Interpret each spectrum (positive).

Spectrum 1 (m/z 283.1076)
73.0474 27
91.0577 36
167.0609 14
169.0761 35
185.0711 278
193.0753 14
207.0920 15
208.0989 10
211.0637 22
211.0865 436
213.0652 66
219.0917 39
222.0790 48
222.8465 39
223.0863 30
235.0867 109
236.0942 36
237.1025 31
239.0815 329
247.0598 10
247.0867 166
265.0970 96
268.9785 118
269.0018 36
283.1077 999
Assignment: Composition C16H15N2O3+; not identified further. Retention time: 1.8 min.
Fragment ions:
- 169.0761: C11H9N2+ (loss of C5H6O3)
- 185.0711: C11H9N2O+ (loss of C5H6O2)
- 211.0865: C13H11N2O+ (loss of C3H4O2)
- 219.0917: C15H11N2+ (loss of CH2O2 + H2O)
- 222.0790: C14H10N2O+•
- 223.0863: C14H11N2O+ (loss of C2H4O2)
- 235.0867: C15H11N2O+ (loss of CH4O2)
- 237.1025: C15H13N2O+ (loss of CH2O2)
- 239.0815: C14H11N2O2+ (loss of C2H4O)
- 247.0867: C16H11N2O+ (loss of 2 H2O)
- 265.0970: C16H13N2O2+ (loss of H2O)
- 283.1077: C16H15N2O3+ (precursor)

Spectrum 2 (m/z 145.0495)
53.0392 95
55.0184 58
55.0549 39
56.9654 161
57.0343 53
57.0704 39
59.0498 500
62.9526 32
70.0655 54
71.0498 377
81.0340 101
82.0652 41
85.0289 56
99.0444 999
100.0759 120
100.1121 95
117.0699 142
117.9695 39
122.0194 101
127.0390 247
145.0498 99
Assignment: Composition C6H9O4+; not identified further. May be an in-source fragment. Retention time: 1.8 min.
Fragment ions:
- 53.0392: C4H5+ (loss of C2H4O4)
- 55.0184: C3H3O+ (loss of C3H6O3)
- 57.0343: C3H5O+ (loss of C3H4O3)
- 59.0498: C3H7O+ (loss of C3H2O3)
- 71.0498: C4H7O+ (loss of C2H2O3)
- 81.0340: C5H5O+ (loss of CH2O2 + H2O)
- 85.0289: C4H5O2+ (loss of C2H4O2)
- 99.0444: C5H7O2+ (loss of CH2O2)
- 127.0390: C6H7O3+ (loss of H2O)
- 145.0498: C6H9O4+ (precursor)

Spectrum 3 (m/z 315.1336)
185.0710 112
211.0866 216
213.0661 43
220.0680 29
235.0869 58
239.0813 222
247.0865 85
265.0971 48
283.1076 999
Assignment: Likely formula C17H18N2O4 ([M+H]+, ion C17H19N2O4+). Class: Harmala alkaloids. Retention time: 1.8 min.
Fragment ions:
- 185.0710: C11H9N2O+ (loss of C6H10O3)
- 211.0866: C13H11N2O+ (loss of C4H8O3)
- 213.0661: C12H9N2O2+ (loss of C5H10O2)
- 235.0869: C15H11N2O+ (loss of C2H8O3)
- 239.0813: C14H11N2O2+ (loss of C3H8O2)
- 247.0865: C16H11N2O+ (loss of CH8O3)
- 265.0971: C16H13N2O2+ (loss of CH6O2)
- 283.1076: C16H15N2O3+ (loss of CH4O)
Chance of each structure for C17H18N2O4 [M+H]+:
- COC(CC(=O)c1nccc2c1[nH]c1ccccc12)C(O)CO (in silico): 0.18
- something else: 0.82

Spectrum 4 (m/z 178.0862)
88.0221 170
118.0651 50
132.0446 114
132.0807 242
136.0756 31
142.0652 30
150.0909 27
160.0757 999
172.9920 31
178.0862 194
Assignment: Likely formula C10H11NO2 ([M+H]+, ion C10H12NO2+). Retention time: 1.8 min.
Fragment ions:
- 118.0651: C8H8N+ (loss of C2H4O2)
- 132.0446: C8H6NO+ (loss of C2H6O)
- 132.0807: C9H10N+ (loss of CH2O2)
- 160.0757: C10H10NO+ (loss of H2O)
- 178.0862: C10H12NO2+ (precursor)
Chance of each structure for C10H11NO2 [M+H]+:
- 3-(2-hydroxyethyl)-1,3-dihydroindol-2-one, O=C1Nc2ccccc2C1CCO: 0.09
- 3-hydroxy-1,3,4,5-tetrahydro-1-benzazepin-2-one, O=C1Nc2ccccc2CCC1O: 0.08
- 3a-Hydroxyfuroindoline, OC12CCOC1Nc1ccccc12: 0.04
- CC1c2ccccc2NC(=O)C1O (in silico): 0.03
- something else: 0.76

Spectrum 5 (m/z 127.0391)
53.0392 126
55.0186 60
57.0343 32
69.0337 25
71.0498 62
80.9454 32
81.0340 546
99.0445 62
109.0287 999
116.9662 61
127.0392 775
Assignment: Composition C6H7O3+; not identified further. Retention time: 1.8 min.
Fragment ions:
- 53.0392: C4H5+ (loss of C2H2O3)
- 55.0186: C3H3O+ (loss of C3H4O2)
- 71.0498: C4H7O+ (loss of C2O2)
- 81.0340: C5H5O+ (loss of CH2O2)
- 99.0445: C5H7O2+ (loss of CO)
- 109.0287: C6H5O2+ (loss of H2O)
- 127.0392: C6H7O3+ (precursor)

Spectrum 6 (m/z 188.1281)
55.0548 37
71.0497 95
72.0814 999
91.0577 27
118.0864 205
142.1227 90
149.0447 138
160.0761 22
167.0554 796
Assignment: Likely formula C9H17NO3 ([M+H]+, ion C9H18NO3+). Class: Carboxylic acids and derivatives. Retention time: 1.9 min.
Fragment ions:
- 71.0497: C4H7O+ (loss of C5H11NO2)
- 72.0814: C4H10N+ (loss of C5H8O3)
- 118.0864: C5H12NO2+ (loss of C4H6O)
- 142.1227: C8H16NO+ (loss of CH2O2)
Chance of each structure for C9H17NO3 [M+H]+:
- 3-methyl-2-(2-methylpropanoylamino)butanoic acid, CC(C)C(=O)NC(C(=O)O)C(C)C: 0.07
- 2-(butanoylamino)pentanoic acid, CCCC(=O)NC(CCC)C(=O)O: 0.03
- something else: 0.90

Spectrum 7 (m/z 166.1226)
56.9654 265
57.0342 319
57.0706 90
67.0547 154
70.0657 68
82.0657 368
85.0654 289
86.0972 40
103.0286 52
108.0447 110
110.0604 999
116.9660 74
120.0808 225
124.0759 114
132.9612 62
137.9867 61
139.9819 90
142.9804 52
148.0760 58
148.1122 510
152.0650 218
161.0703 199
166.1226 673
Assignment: Composition C10H16NO+; not identified further. Retention time: 1.9 min.
Fragment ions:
- 57.0342: C3H5O+ (loss of C7H11N)
- 57.0706: C4H9+ (loss of C6H7NO)
- 67.0547: C5H7+ (loss of C5H9NO)
- 70.0657: C4H8N+ (loss of C6H8O)
- 82.0657: C5H8N+ (loss of C5H8O)
- 85.0654: C5H9O+ (loss of C5H7N)
- 86.0972: C5H12N+ (loss of C5H4O)
- 108.0447: C6H6NO+ (loss of C4H10)
- 110.0604: C6H8NO+ (loss of C4H8)
- 120.0808: C8H10N+ (loss of C2H6O)
- 124.0759: C7H10NO+ (loss of C3H6)
- 148.1122: C10H14N+ (loss of H2O)
- 166.1226: C10H16NO+ (precursor)

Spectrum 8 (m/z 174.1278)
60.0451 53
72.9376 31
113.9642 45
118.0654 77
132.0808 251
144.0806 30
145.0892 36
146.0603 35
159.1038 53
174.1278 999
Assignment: Likely formula C12H15N ([M+H]+, ion C12H16N+). Retention time: 1.9 min.
Fragment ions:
- 118.0654: C8H8N+ (loss of C4H8)
- 132.0808: C9H10N+ (loss of C3H6)
- 144.0806: C10H10N+ (loss of C2H6)
- 145.0892: C10H11N+•
- 159.1038: C11H13N+•
- 174.1278: C12H16N+ (precursor)

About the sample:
Organisms in the study include: Botrytis cinerea, Bacillus subtilis
MS platform: Q Exactive HF
Study design: Time-course untargeted metabolomics of Botrytis cinerea monocultures and cocultures with wild-type or extracellular matrix mutant Bacillus subtilis at 6, 24 and 48 h. Cell fractions were extracted with methanol and supernatants with ethyl acetate. Botrytis was also treated with purified TasA or fengycin.
Preparation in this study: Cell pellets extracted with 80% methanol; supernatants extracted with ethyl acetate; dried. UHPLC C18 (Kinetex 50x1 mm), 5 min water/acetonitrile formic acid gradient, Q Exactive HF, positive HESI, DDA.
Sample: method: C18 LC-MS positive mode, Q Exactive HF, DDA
Data set: Botrytis-Bacillus - Interaction
Tags: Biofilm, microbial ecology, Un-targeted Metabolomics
